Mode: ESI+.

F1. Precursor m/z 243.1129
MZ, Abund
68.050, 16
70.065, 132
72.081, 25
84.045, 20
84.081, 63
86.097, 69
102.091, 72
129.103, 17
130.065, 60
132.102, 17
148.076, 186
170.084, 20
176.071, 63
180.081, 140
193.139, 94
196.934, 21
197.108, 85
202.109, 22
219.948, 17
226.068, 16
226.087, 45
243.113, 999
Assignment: Ion formula C14H15N2O2+; adduct and structure open. Confidence 0.97. Retention 0.8 min.
Fragment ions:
68.050 C4H6N+
70.065 C4H8N+
72.081 C4H10N+
84.045 C4H6NO+
84.081 C5H10N+
130.065 C9H8N+
148.076 C9H10NO+ (C5H5NO lost)
170.084 C11H10N2+•
176.071 C10H10NO2+ (C4H5N lost)
180.081 C13H10N+ (CH5NO2 lost)
197.108 C13H13N2+ (CH2O2 lost)
226.087 C14H12NO2+ (NH3 lost)
243.113 C14H15N2O2+ (precursor)

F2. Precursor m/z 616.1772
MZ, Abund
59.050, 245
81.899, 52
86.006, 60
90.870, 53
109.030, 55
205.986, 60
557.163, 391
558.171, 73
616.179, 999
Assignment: Formula only (level 4): ion C30H27FN7O5S+; adduct uncertain. Retention 5.4 min.
Fragment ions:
59.050 C3H7O+
86.006 C3H4NS+
109.030 C3H6FO3+
557.163 C28H25N6O5S+ (C2H2FN lost)
558.171 C28H25FN7O3S+ (C2H2O2 lost)
616.179 C30H27FN7O5S+ (precursor)

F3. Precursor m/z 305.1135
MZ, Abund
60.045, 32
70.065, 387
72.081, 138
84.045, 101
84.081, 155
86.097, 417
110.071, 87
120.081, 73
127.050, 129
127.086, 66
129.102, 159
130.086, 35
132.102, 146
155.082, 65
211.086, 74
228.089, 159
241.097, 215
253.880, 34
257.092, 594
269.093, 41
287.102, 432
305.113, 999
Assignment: Best ion formula, uncertain: C15H17N2O5+. Confidence 0.53. Retention 0.6 min.
Fragment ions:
60.045 C2H6NO+
70.065 C4H8N+
72.081 C4H10N+
84.045 C4H6NO+
84.081 C5H10N+
86.097 C5H12N+
120.081 C8H10N+
127.050 C5H7N2O2+
127.086 C6H11N2O+
130.086 C6H12NO2+
155.082 C7H11N2O2+
211.086 C13H11N2O+ (C2H6O4 lost)
228.089 C13H12N2O2+•
241.097 C14H13N2O2+ (CH2O2 + H2O lost)
257.092 C14H13N2O3+ (CH4O2 lost)
287.102 C15H15N2O4+ (H2O lost)
305.113 C15H17N2O5+ (precursor)

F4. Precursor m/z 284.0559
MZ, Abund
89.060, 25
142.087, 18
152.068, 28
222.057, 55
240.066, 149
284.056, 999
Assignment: C10H15NNaO5S+; most likely C10H15NO5S as [M+Na]+. No structure assigned. Confidence 0.91. Retention 3.1 min.
Fragment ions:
89.060 C4H9O2+
142.087 C7H12NO2+
152.068 C6H11NNaO2+
222.057 C9H13NNaO2S+ (CH2O3 lost)
240.066 C9H15NNaO3S+ (CO2 lost)
284.056 C10H15NNaO5S+ (precursor)

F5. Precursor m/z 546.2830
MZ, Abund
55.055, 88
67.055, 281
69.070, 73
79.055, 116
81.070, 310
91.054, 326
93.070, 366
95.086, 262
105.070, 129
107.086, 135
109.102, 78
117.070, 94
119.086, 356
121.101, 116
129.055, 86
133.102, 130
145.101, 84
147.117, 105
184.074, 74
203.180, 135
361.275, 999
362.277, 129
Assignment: Ion formula C26H45NO9P+; adduct and structure open. Class: Glycerophospholipids. Confidence 0.99. Retention 5.9 min.
Fragment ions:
55.055 C4H7+
67.055 C5H7+
69.070 C5H9+
79.055 C6H7+
81.070 C6H9+
91.054 C7H7+
93.070 C7H9+
95.086 C7H11+
105.070 C8H9+
107.086 C8H11+
109.102 C8H13+
117.070 C9H9+
119.086 C9H11+
121.101 C9H13+
129.055 C6H9O3+
133.102 C10H13+
145.101 C11H13+
147.117 C11H15+
184.074 C5H15NO4P+
203.180 C15H23+
361.275 C23H37O3+

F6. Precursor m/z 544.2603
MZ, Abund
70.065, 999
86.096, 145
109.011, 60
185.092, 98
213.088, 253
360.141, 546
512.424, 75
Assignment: C23H38N5O10+; most likely C23H37N5O10 as [M+H]+. No structure assigned. Class: Polypeptides. Confidence 0.97. Retention 1.8 min.
Fragment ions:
70.065 C4H8N+
86.096 C5H12N+
185.092 C8H13N2O3+
213.088 C9H13N2O4+
360.141 C14H22N3O8+

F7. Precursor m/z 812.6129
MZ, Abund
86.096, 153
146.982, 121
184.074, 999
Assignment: [M+H]+ of PC 38:3, C46H86NO8P. Confidence 0.95. Retention 7.7 min.
Fragment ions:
86.096 C5H12N+
184.074 C5H15NO4P+

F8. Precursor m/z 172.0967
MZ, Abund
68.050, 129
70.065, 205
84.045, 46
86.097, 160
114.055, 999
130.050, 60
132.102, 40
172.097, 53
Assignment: Ion formula C8H14NO3+; adduct and structure open. Confidence 0.99. Retention 0.3 min.
Fragment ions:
68.050 C4H6N+
70.065 C4H8N+
84.045 C4H6NO+ (C4H8O2 lost)
86.097 C5H12N+ (C3H2O3 lost)
114.055 C5H8NO2+ (C3H6O lost)
130.050 C5H8NO3+ (C3H6 lost)
172.097 C8H14NO3+ (precursor)
